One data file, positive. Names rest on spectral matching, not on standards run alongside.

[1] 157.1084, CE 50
Dominant (above 70% of base peak) | 70.0650 [C4H8N+ (C2H5N3O lost)]
Major (30-70%) | 111.0748
Minor (10-30%) | 84.0635
Trace (below 10%) | 112.0872 [C5H10N3+ (CH3NO lost)]
Result: The ion is C6H13N4O+. Observed at 13.1 min.
Structure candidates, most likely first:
30% Arginine, NC(N)=NCCCC(N)C(=O)O as [M+H-H2O]+
6% 1-carbamimidoylpyrrolidine-2-carboxamide, N=C(N)N1CCCC1C(N)=O as [M+H]+
64% other

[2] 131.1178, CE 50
Dominant (above 70% of base peak) | 72.0807 [C4H10N+ (C2H5NO lost)]
Major (30-70%) | 60.0556
Minor (10-30%) | 86.0964 [C5H12N+ (CH3NO lost)], 114.1025
Trace (below 10%) | 69.0698 [C5H9+ (CH6N2O lost)], 97.0761 [C5H9N2+ (CH6O lost)], 114.0914
Result: Ion C6H15N2O+, likely [M+H]+ of C6H14N2O; structure open. Observed at 13.1 min.

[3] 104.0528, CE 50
Dominant (above 70% of base peak) | 56.0494 [C3H6N+ (CH4S lost)]
Major (30-70%) | 61.0106 [C2H5S+ (C2H5N lost)]
Minor (10-30%) | 58.0650 [C3H8N+ (CH2S lost)], 87.0439
Trace (below 10%) | 45.0334, 57.0335, 74.0602, 86.0602
Result: The ion is C4H10NS+. May be an in-source fragment. Observed at 13.1 min.

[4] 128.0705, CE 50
Dominant (above 70% of base peak) | 82.0650 [C5H8N+ (CH2O2 lost)]
Major (30-70%) | 128.0703 [C6H10NO2+ precursor]
Minor (10-30%) | 55.0542 [C4H7+ (C2H3NO2 lost)], 70.0652 [C4H8N+ (C2H2O2 lost)], 100.0760 [C5H10NO+ (CO lost)]
Trace (below 10%) | 92.8580
Result: The ion is C6H10NO2+. Observed at 13.1 min.
Structure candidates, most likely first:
31% O=C(O)C1=NCCCC1 as [M+H]+
7% Isoguvacine, O=C(O)C1=CCNCC1 as [M+H]+
4% O=C(O)C1CCC(O)CN1 as [M+H-H2O]+
4% 4-Methylene-proline, C=C1CNC(C(=O)O)C1 as [M+H]+
54% other

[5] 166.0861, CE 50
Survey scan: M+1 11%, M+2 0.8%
Dominant (above 70% of base peak) | 120.0807 [C8H10N+ (CH2O2 lost)]
Minor (10-30%) | 103.0541 [C8H7+ (CH5NO2 lost)]
Result: Putatively Phenylalanine (C9H11NO2, [M+H]+): NC(Cc1ccccc1)C(=O)O. Belongs to Carboxylic acids and derivatives. Observed at 13.1 min.

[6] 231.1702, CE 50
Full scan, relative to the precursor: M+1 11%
Dominant (above 70% of base peak) | 72.0807 [C4H10N+], 86.0964 [C5H12N+]
Minor (10-30%) | 55.0542 [C4H7+]
Trace (below 10%) | 69.0698, 70.0652 [C4H8N+]
Result: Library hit: ValylIsoleucine; C11H22N2O3; [M+H]+; CCC(C)C(NC(=O)C(N)C(C)C)C(=O)O. Isomers are not excluded. Observed at 13.1 min.

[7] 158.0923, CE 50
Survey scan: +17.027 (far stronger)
Dominant (above 70% of base peak) | 70.0650 [C4H8N+ (C2H4N2O2 lost)], 158.0926 [C6H12N3O2+ precursor]
Major (30-70%) | 112.0867 [C5H10N3+ (CH2O2 lost)], 112.1120
Minor (10-30%) | 56.0493 [C3H6N+], 116.0708 [C5H10NO2+ (CH2N2 lost)]
Trace (below 10%) | 44.0496 [C2H6N+], 69.0700 [C5H9+ (CH3N3O2 lost)], 69.0754, 85.0763 [C4H9N2+ (C2H3NO2 lost)], 95.0593, 140.1063
Result: The ion is C6H12N3O2+. Class: Carboxylic acids and derivatives. May be an in-source fragment. Observed at 13.1 min.

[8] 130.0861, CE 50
Dominant (above 70% of base peak) | 84.0806 [C5H10N+ (CH2O2 lost)]
Major (30-70%) | 84.0443 [C4H6NO+ (C2H6O lost)]
Minor (10-30%) | 70.0650 [C4H8N+ (C2H4O2 lost)], 130.0862 [C6H12NO2+ precursor]
Trace (below 10%) | 41.0385 [C3H5+ (C3H7NO2 lost)], 56.0494 [C3H6N+ (C3H6O2 lost)], 60.0556, 71.0490 [C4H7O+ (C2H5NO lost)], 72.0807 [C4H10N+ (C2H2O2 lost)], 85.0839
Result: Ion C6H12NO2+, likely [M+H]+ of C6H11NO2; structure open. Class: Carboxylic acids and derivatives. Observed at 13.2 min.
Structure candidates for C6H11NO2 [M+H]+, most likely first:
34% Pipecolic acid, O=C(O)C1CCCCN1
66% other

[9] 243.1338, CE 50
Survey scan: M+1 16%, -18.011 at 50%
Dominant (above 70% of base peak) | 84.0808 [C5H10N+], 98.0963 [C6H12N+]
Major (30-70%) | 70.0650 [C4H8N+], 98.0598 [C5H8NO+]
Minor (10-30%) | 84.0446 [C4H6NO+], 86.0964 [C5H12N+], 197.1290 [C10H17N2O2+ (CH2O2 lost)]
Trace (below 10%) | 177.2173, 181.9396
Result: The ion is C11H19N2O4+. Observed at 13.2 min.

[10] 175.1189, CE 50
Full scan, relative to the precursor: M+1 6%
Dominant (above 70% of base peak) | 70.0651 [C4H8N+]
Major (30-70%) | 60.0556
Minor (10-30%) | 116.0705 [C5H10NO2+ from *CCCC(N)C(=O)O], 130.0974 [C5H12N3O+ (CH3NO lost)], 175.1190 [C6H15N4O2+ precursor]
Trace (below 10%) | 72.0806 [C4H10N+], 158.0925 [C6H12N3O2+ (NH3 lost)]
Result: Putatively Arginine (C6H14N4O2, [M+H]+): N=C(N)NCCCC(N)C(=O)O. Compound class: Carboxylic acids and derivatives. Observed at 13.2 min.

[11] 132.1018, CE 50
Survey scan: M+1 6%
Dominant (above 70% of base peak) | 86.0963 [C5H12N+ (CH2O2 lost)]
Minor (10-30%) | 44.0494 [C2H6N+ (C4H8O2 lost)]
Trace (below 10%) | 57.0335, 69.0698 [C5H9+ (CH5NO2 lost)], 73.0841, 86.0600, 132.1018 [C6H14NO2+ precursor]
Result: [M+H]+ of C6H13NO2. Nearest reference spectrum Leucine, CC(C)CC(N)C(=O)O; the fit is partial, so an isomer is as likely. The isomer Norleucine (CCCCC(N)C(=O)O) fits about as well. Observed at 13.2 min.

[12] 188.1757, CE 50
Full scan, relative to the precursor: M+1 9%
Dominant (above 70% of base peak) | 58.0651 [C3H8N+], 114.0913 [C6H12NO+ from *CCCCN=C(C)O], 171.1491 [C9H19N2O+ (NH3 lost)]
Major (30-70%) | 72.0807 [C4H10N+], 84.0807 [C5H10N+], 112.1119 [C7H14N+ (C2H8N2O lost)], 188.1757 [C9H22N3O+ precursor]
Minor (10-30%) | 72.0444 [C3H6NO+]
Trace (below 10%) | 55.0543 [C4H7+], 60.0443 [C2H6NO+], 70.0651 [C4H8N+], 100.0754 [C5H10NO+ from *CCCN=C(C)O], 131.1176 [C6H15N2O+ from *NCCCCN=C(C)O], 143.1178 [C7H15N2O+ (C2H7N lost)]
Result: C9H21N3O, seen as [M+H]+. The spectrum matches N8-Acetylspermidine, CC(O)=NCCCCNCCCN (MSI level 2). Belongs to Carboximidic acids and derivatives. Observed at 13.2 min.

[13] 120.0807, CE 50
Dominant (above 70% of base peak) | 120.0807 [C8H10N+ precursor]
Major (30-70%) | 56.0494 [C3H6N+ (C5H4 lost)], 74.0600, 103.0541 [C8H7+ (NH3 lost)]
Trace (below 10%) | 42.0338 [C2H4N+ (C6H6 lost)], 57.0334, 77.0384 [C6H5+ (C2H5N lost)], 84.0443, 91.0542 [C7H7+ (CH3N lost)], 93.0699 [C7H9+ (HCN lost)], 102.0548
Result: The ion is C8H10N+. May be an in-source fragment. Observed at 13.2 min.

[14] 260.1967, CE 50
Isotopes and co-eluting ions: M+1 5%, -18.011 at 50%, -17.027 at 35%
Dominant (above 70% of base peak) | 84.0807 [C5H10N+]
Minor (10-30%) | 86.0965 [C5H12N+], 130.0861 [C6H12NO2+], 147.1125 [C6H15N2O2+]
Trace (below 10%) | 69.0698, 129.1024 [C6H13N2O+]
Result: Level 2: H-Lys-Leu-OH | C12H25N3O3 | [M+H]+ | CC(C)CC(NC(=O)C(N)CCCCN)C(=O)O Ambiguous: Lysyl-Isoleucine (CCC(C)C(NC(=O)C(N)CCCCN)C(=O)O) fits too. Observed at 13.2 min.

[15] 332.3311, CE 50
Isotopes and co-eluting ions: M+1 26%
Dominant (above 70% of base peak) | 91.0542 [C7H7+]
Major (30-70%) | 58.0650 [C3H8N+]
Minor (10-30%) | 240.2683 [C16H34N+ (C7H8 lost)], 332.3317 [C23H42N+ precursor]
Trace (below 10%) | 84.0808 [C5H10N+], 204.0635
Result: The ion is C23H42N+. Class: Benzene and substituted derivatives. Observed at 13.2 min.

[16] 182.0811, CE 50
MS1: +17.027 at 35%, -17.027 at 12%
Dominant (above 70% of base peak) | 136.0756 [C8H10NO+ (CH2O2 lost)]
Major (30-70%) | 91.0541 [C7H7+ (C2H5NO3 lost)], 119.0496 [C8H7O+ (CH5NO2 lost)], 123.0443 [C7H7O2+ (C2H5NO lost)]
Minor (10-30%) | 78.9240, 95.0494 [C6H7O+ (C3H5NO2 lost)], 109.0757, 113.8725, 136.1119, 147.0440 [C9H7O2+ (H2O + NH3 lost)], 165.0546 [C9H9O3+ (NH3 lost)]
Result: Neutral formula C9H11NO3 ([M+H]+); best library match Tyrosine, SMILES Oc1ccc(CC(N)C(=O)O)cc1. (Carboxylic acids and derivatives). Observed at 13.2 min.

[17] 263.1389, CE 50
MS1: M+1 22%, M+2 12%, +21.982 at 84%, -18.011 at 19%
Dominant (above 70% of base peak) | 70.0650 [C4H8N+]
Trace (below 10%) | 84.0445 [C4H6NO+], 86.0966 [C5H12N+]
Result: Tentative composition C14H19N2O3+. Observed at 13.2 min.

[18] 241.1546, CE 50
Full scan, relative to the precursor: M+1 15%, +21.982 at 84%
Dominant (above 70% of base peak) | 70.0651 [C4H8N+], 72.0808 [C4H10N+], 86.0965 [C5H12N+]
Major (30-70%) | 55.0542 [C4H7+], 82.0653 [C5H8N+], 195.1496 [C11H19N2O+ (CH2O2 lost)], 241.1548 [C12H21N2O3+ precursor]
Minor (10-30%) | 54.0340 [C3H4N+], 110.0597 [C6H8NO+]
Result: The ion is C12H21N2O3+. Class: Carboxylic acids and derivatives. Observed at 13.2 min.

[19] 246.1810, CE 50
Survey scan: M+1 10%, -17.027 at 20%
Dominant (above 70% of base peak) | 84.0807 [C5H10N+]
Trace (below 10%) | 72.0806, 129.1021 [C6H13N2O+], 130.0863, 147.1127 [C6H15N2O2+ (C5H9NO lost)], 229.1546
Result: Ion C11H24N3O3+, likely [M+H]+ of C11H23N3O3; structure open. Class: Carboxylic acids and derivatives. Observed at 13.2 min.
Structure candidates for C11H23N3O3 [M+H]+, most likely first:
30% Lysylvaline, CC(C)C(NC(=O)C(N)CCCCN)C(=O)O
5% Valyllysine, CC(C)C(N)C(=O)NC(CCCCN)C(=O)O
65% other

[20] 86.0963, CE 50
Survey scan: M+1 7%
Dominant (above 70% of base peak) | 86.0963 [C5H12N+ precursor]
Major (30-70%) | 44.0494 [C2H6N+ (C3H6 lost)]
Minor (10-30%) | 41.0385 [C3H5+ (C2H7N lost)], 43.0541 [C3H7+ (C2H5N lost)], 69.0698 [C5H9+ (NH3 lost)]
Trace (below 10%) | 42.0337 [C2H4N+ (C3H8 lost)], 57.0572, 58.0650 [C3H8N+ (C2H4 lost)], 69.0333
Result: The ion is C5H12N+. Observed at 13.2 min.

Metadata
Source: Escherichia coli
Mass spectrometer: Thermo Orbitrap Exploris 240
Strain: clinical isolate
Time: 2 h
Dose: 4x MIC
Material: culture supernatant
Project: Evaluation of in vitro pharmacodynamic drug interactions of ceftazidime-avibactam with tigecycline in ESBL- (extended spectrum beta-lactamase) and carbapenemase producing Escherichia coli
